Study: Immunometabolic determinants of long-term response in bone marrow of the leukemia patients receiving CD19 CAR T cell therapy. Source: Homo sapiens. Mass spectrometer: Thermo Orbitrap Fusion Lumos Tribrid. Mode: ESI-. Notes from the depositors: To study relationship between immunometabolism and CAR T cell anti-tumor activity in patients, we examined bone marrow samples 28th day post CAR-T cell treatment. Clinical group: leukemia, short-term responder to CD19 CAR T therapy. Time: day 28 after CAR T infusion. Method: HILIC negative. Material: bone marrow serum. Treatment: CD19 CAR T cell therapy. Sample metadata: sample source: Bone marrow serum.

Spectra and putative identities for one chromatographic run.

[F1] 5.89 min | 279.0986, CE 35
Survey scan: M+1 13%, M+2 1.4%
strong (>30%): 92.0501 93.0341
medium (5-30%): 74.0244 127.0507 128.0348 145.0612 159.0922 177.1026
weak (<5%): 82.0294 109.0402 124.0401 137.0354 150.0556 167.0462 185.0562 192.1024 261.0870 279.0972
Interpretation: Likely formula C13H16N2O5 ([M-H]-, ion C13H15N2O5-). Likely class: Carboxylic acids and derivatives. (p = 1.00).
Peaks:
- 74.0244 C2H4NO2-
- 92.0501 C6H6N- loss of C7H9NO5
- 93.0341 C6H5O- loss of C7H10N2O4
- 127.0507 C5H7N2O2- loss of C8H8O3
- 128.0348 C5H6NO3- loss of C8H9NO2
- 145.0612 C5H9N2O3- loss of C8H6O2
- 159.0922 C10H11N2- loss of C3H4O5
- 177.1026 C10H13N2O- loss of C3H2O4
- 279.0972 C13H15N2O5- precursor
Candidates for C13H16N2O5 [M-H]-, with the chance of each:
- 5-amino-5-oxo-2-[(2-phenoxyacetyl)amino]pentanoic acid, NC(=O)CCC(NC(=O)COc1ccccc1)C(=O)O (in silico), p=22%
- not listed, p=78%

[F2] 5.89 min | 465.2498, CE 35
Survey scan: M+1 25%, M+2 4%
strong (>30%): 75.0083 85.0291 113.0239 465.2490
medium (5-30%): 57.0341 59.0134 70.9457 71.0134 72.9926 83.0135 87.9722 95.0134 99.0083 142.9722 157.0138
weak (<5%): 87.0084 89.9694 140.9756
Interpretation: C25H38O8, seen as [M-H]-. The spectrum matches Androsterone glucuronide, CC12CCC3C(CCC4CC(OC5OC(C(=O)O)C(O)C(O)C5O)CCC43C)C1CCC2=O (MSI level 2). Isomers are not excluded. Class: Steroids and steroid derivatives.
Peaks:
- 57.0341 C3H5O-
- 59.0134 C2H3O2-
- 71.0134 C3H3O2-
- 72.9926 C2HO3-
- 75.0083 C2H3O3-
- 83.0135 C4H3O2-
- 85.0291 C4H5O2-
- 87.0084 C3H3O3-
- 95.0134 C5H3O2-
- 99.0083 C4H3O3-
- 113.0239 C5H5O3-
- 157.0138 C6H5O5-
- 465.2490 C25H37O8- precursor

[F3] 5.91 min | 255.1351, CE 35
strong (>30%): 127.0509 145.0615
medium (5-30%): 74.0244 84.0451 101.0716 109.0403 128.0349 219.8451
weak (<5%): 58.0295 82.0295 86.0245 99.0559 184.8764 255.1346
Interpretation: Likely formula C12H20N2O4 ([M-H]-, ion C12H19N2O4-). Likely class: Carboxylic acids and derivatives. (p = 0.97).
Peaks:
- 74.0244 C2H4NO2- loss of C10H15NO2
- 84.0451 C4H6NO- loss of C8H13NO3
- 101.0716 C4H9N2O- loss of C8H10O3
- 109.0403 C5H5N2O- loss of C7H14O3
- 127.0509 C5H7N2O2- loss of C7H12O2
- 128.0349 C5H6NO3- loss of C7H13NO
- 145.0615 C5H9N2O3- loss of C7H10O
- 255.1346 C12H19N2O4- precursor
Candidates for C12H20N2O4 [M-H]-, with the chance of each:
- 5-amino-2-(hept-3-enoylamino)-5-oxopentanoic acid, CCCC=CCC(=O)NC(CCC(N)=O)C(=O)O (in silico), p=14%
- N(2)-[(2E)-3-methylhex-2-enoyl]-glutamine, CCCC(C)=CC(=O)NC(CCC(N)=O)C(=O)O, p=11%
- not listed, p=75%

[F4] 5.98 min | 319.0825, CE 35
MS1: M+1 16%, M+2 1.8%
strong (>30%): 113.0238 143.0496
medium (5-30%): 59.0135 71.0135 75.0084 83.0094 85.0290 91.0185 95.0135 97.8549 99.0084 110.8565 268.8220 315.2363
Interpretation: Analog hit: 4-Methylumbelliferyl glucuronide | Cc1cc(=O)oc2cc(OC3OC(C(=O)O)C(O)C(O)C3O)ccc12 | [M-H]- | delta -31.9898 | -O2. That gives C16H16O7 ([M-H]-). The formula is firmer than the structure.
Peaks:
- 59.0135 C2H3O2-
- 71.0135 C3H3O2-
- 75.0084 C2H3O3-
- 85.0290 C4H5O2-
- 95.0135 C5H3O2-
- 99.0084 C4H3O3-
- 113.0238 C5H5O3-
- 143.0496 C10H7O- loss of C6H8O6

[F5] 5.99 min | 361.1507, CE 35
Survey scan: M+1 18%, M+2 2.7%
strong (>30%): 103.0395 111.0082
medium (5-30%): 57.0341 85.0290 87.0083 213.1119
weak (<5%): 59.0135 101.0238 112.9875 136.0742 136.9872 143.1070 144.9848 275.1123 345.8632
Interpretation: Likely formula C16H26O9 ([M-H]-, ion C16H25O9-). Likely class: Carboxylic acids and derivatives. (p = 0.99).
Peaks:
- 57.0341 C3H5O-
- 59.0135 C2H3O2-
- 85.0290 C4H5O2-
- 87.0083 C3H3O3-
- 103.0395 C4H7O3-
- 111.0082 C5H3O3-
- 213.1119 C11H17O4- loss of C5H8O5

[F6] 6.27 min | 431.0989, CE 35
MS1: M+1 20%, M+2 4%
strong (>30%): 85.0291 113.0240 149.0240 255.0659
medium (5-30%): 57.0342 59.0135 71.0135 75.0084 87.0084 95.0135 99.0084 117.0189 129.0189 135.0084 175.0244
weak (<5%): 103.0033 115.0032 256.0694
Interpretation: Ion formula C21H19O10-; adduct and structure open. (p = 0.99).
Peaks:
- 57.0342 C3H5O-
- 59.0135 C2H3O2-
- 71.0135 C3H3O2-
- 75.0084 C2H3O3-
- 85.0291 C4H5O2-
- 87.0084 C3H3O3-
- 95.0135 C5H3O2-
- 99.0084 C4H3O3-
- 103.0033 C3H3O4-
- 113.0240 C5H5O3-
- 115.0032 C4H3O4-
- 117.0189 C4H5O4-
- 129.0189 C5H5O4-
- 149.0240 C8H5O3-
- 175.0244 C6H7O6-
- 255.0659 C15H11O4- loss of C6H8O6

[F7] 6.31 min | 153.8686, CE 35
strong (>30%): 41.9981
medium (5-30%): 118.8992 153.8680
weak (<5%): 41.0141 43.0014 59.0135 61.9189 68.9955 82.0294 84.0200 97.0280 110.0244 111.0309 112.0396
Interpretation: No confident match or formula.

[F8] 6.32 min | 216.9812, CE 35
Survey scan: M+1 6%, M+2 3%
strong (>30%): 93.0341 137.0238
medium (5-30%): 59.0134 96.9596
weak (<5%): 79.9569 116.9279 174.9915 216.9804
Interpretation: Likely formula C7H6O6S ([M-H]-, ion C7H5O6S-). Likely class: Organic sulfuric acids and derivatives. (p = 0.99).
Peaks:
- 93.0341 C6H5O- loss of CO5S
- 96.9596 HO4S- loss of C7H4O2
- 137.0238 C7H5O3- loss of SO3
- 216.9804 C7H5O6S- precursor

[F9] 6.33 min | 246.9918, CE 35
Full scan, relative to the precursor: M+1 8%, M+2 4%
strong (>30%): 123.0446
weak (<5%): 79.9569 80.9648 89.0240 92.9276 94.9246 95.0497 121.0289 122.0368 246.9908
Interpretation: Likely formula C8H8O7S ([M-H]-, ion C8H7O7S-). Likely class: Organic sulfuric acids and derivatives. (p = 0.97).
Peaks:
- 123.0446 C7H7O2- loss of CO5S
- 246.9908 C8H7O7S- precursor
Candidates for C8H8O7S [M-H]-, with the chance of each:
- 2-[4-hydroxy-3-(sulfooxy)phenyl]acetic acid, O=C(O)Cc1ccc(O)c(OS(=O)(=O)O)c1, p=12%
- Sulfonyloxydihydroxyphenylacetic acid, O=C(O)Cc1ccc(OS(=O)(=O)O)c(O)c1, p=9%
- not listed, p=79%

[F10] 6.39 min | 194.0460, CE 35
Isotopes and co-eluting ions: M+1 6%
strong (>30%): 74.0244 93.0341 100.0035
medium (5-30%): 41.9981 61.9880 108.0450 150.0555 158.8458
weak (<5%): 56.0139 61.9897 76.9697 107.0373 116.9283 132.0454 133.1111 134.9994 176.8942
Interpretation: Ion formula C9H8NO4-; adduct and structure open. Likely class: Carboxylic acids and derivatives. (p = 1.00).
Peaks:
- 41.9981 CNO- loss of C8H8O3
- 74.0244 C2H4NO2- loss of C7H4O2
- 93.0341 C6H5O- loss of C3H3NO3
- 100.0035 C3H2NO3- loss of C6H6O
- 108.0450 C6H6NO- loss of C3H2O3
- 150.0555 C8H8NO2- loss of CO2

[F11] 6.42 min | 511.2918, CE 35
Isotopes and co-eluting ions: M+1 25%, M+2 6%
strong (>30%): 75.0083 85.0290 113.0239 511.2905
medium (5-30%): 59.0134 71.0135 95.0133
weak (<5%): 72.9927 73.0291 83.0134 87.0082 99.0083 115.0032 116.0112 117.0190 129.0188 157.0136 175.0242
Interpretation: Likely formula C27H44O9 ([M-H]-, ion C27H43O9-). Likely class: Steroids and steroid derivatives. (p = 0.99).
Peaks:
- 59.0134 C2H3O2-
- 71.0135 C3H3O2-
- 72.9927 C2HO3-
- 75.0083 C2H3O3-
- 85.0290 C4H5O2-
- 95.0133 C5H3O2-
- 99.0083 C4H3O3-
- 113.0239 C5H5O3-
- 129.0188 C5H5O4-
- 511.2905 C27H43O9- precursor
Candidates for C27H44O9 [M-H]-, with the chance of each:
- CC12CCC(O)CC1CCC1C2CCC2(C)C(C(CO)OC3OC(C(=O)O)C(O)C(O)C3O)CCC12, p=18%
- Pregnanetriol 3a-O-b-glucuronide, CC(O)C1(O)CCC2C3CCC4CC(OC5OC(C(=O)O)C(O)C(O)C5O)CCC4(C)C3CCC21C, p=9%
- CC(O)C1CCC2C3CC(OC4OC(C(=O)O)C(O)C(O)C4O)C4CC(O)CCC4(C)C3CCC12C, p=7%
- CC(O)C1CCC2C3CC(O)C4CC(OC5OC(C(=O)O)C(O)C(O)C5O)CCC4(C)C3CCC12C, p=6%
- CC(OC1OC(C(=O)O)C(O)C(O)C1O)C1CCC2C3CC(O)C4CC(O)CCC4(C)C3CCC12C, p=3%
- not listed, p=57%

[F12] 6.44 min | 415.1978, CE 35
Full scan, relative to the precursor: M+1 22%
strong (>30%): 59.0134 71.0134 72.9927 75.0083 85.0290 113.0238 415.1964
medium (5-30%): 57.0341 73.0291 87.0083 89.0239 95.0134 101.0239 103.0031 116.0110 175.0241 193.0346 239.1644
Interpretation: Likely formula C20H32O9 ([M-H]-, ion C20H31O9-). (p = 0.98).
Peaks:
- 57.0341 C3H5O-
- 59.0134 C2H3O2-
- 71.0134 C3H3O2-
- 72.9927 C2HO3-
- 73.0291 C3H5O2-
- 75.0083 C2H3O3-
- 85.0290 C4H5O2-
- 87.0083 C3H3O3-
- 89.0239 C3H5O3-
- 95.0134 C5H3O2-
- 101.0239 C4H5O3-
- 103.0031 C3H3O4-
- 113.0238 C5H5O3-
- 175.0241 C6H7O6-
- 193.0346 C6H9O7-
- 239.1644 C14H23O3- loss of C6H8O6
- 415.1964 C20H31O9- precursor

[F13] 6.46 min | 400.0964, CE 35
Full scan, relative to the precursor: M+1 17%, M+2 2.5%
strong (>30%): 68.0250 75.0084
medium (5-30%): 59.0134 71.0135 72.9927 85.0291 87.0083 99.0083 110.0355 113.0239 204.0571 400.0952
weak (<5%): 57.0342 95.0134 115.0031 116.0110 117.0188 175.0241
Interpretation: Likely formula C16H17F2N3O7 ([M-H]-, ion C16H16F2N3O7-). Likely class: Organooxygen compounds. (p = 0.91).
Peaks:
- 59.0134 C2H3O2-
- 71.0135 C3H3O2-
- 72.9927 C2HO3-
- 75.0084 C2H3O3-
- 85.0291 C4H5O2-
- 87.0083 C3H3O3-
- 99.0083 C4H3O3-
- 110.0355 C4H4N3O-
- 113.0239 C5H5O3-
- 400.0952 C16H16F2N3O7- precursor
Candidates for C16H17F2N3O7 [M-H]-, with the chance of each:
- O=C(O)C1OC(OC(Cn2cncn2)c2ccc(F)cc2F)C(O)C(O)C1O (in silico), p=22%
- not listed, p=78%

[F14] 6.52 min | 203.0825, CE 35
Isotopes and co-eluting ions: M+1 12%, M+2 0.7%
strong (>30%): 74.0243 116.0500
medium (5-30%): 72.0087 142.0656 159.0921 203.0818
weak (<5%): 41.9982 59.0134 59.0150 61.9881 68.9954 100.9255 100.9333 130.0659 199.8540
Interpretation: Likely formula C11H12N2O2 ([M-H]-, ion C11H11N2O2-). Likely class: Indoles and derivatives. (p = 0.99).
Peaks:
- 59.0134 C2H3O2- loss of C9H8N2
- 72.0087 C2H2NO2- loss of C9H9N
- 74.0243 C2H4NO2- loss of C9H7N
- 116.0500 C8H6N- loss of C3H5NO2
- 142.0656 C10H8N- loss of CH3NO2
- 159.0921 C10H11N2- loss of CO2
- 203.0818 C11H11N2O2- precursor
Candidates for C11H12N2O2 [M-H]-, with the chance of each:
- Tryptophan, NC(Cc1c[nH]c2ccccc12)C(=O)O, p=30%
- not listed, p=70%

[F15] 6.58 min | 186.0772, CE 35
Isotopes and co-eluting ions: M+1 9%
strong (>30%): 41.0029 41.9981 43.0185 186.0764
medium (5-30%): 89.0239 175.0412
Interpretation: Likely formula C8H13NO4 ([M-H]-, ion C8H12NO4-). (p = 0.91).
Peaks:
- 41.0029 C2HO- loss of C6H11NO3
- 41.9981 CNO- loss of C7H12O3
- 43.0185 C2H3O- loss of C6H9NO3
- 89.0239 C3H5O3- loss of C5H7NO
- 186.0764 C8H12NO4- precursor

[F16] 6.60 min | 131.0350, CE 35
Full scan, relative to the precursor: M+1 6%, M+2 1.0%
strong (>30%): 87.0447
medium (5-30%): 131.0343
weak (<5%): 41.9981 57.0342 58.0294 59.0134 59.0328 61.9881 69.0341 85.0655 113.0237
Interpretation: Ion formula C5H7O4-; adduct and structure open. (p = 1.00).
Peaks:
- 59.0134 C2H3O2- loss of C3H4O2
- 87.0447 C4H7O2- loss of CO2
- 131.0343 C5H7O4- precursor

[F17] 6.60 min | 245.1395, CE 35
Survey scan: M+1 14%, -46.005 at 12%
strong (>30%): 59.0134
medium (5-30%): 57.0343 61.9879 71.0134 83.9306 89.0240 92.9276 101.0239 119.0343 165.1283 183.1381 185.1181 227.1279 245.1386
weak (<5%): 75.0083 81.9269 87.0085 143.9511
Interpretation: Ion formula C12H21O5-; adduct and structure open. (p = 0.99).
Peaks:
- 57.0343 C3H5O- loss of C9H16O4
- 59.0134 C2H3O2- loss of C10H18O3
- 71.0134 C3H3O2- loss of C9H18O3
- 75.0083 C2H3O3- loss of C10H18O2
- 87.0085 C3H3O3- loss of C9H18O2
- 89.0240 C3H5O3- loss of C9H16O2
- 101.0239 C4H5O3- loss of C8H16O2
- 119.0343 C4H7O4- loss of C8H14O
- 165.1283 C11H17O- loss of CH4O4
- 183.1381 C11H19O2- loss of CH2O3
- 185.1181 C10H17O3- loss of C2H4O2
- 227.1279 C12H19O4- loss of H2O
- 245.1386 C12H21O5- precursor

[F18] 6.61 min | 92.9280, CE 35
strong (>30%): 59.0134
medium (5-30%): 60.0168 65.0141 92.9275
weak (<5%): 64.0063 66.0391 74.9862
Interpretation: No confident match or formula.

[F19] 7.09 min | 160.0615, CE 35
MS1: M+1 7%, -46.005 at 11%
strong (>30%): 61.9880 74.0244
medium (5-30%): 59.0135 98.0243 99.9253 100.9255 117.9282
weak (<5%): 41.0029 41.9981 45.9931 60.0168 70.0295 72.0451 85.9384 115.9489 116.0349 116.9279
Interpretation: Ion formula C6H10NO4-; adduct and structure open. Likely class: Carboxylic acids and derivatives. (p = 1.00).
Peaks:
- 41.9981 CNO- loss of C5H10O3
- 59.0135 C2H3O2- loss of C4H7NO2
- 74.0244 C2H4NO2- loss of C4H6O2
- 98.0243 C4H4NO2- loss of C2H6O2

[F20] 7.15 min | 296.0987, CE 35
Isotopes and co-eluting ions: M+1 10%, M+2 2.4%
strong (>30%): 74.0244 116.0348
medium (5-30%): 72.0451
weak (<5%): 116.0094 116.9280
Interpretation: Best ion formula, uncertain: C10H18NO9-. (p = 0.68).
Peaks:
- 72.0451 C3H6NO-
- 74.0244 C2H4NO2-
- 116.0348 C4H6NO3- loss of C6H12O6
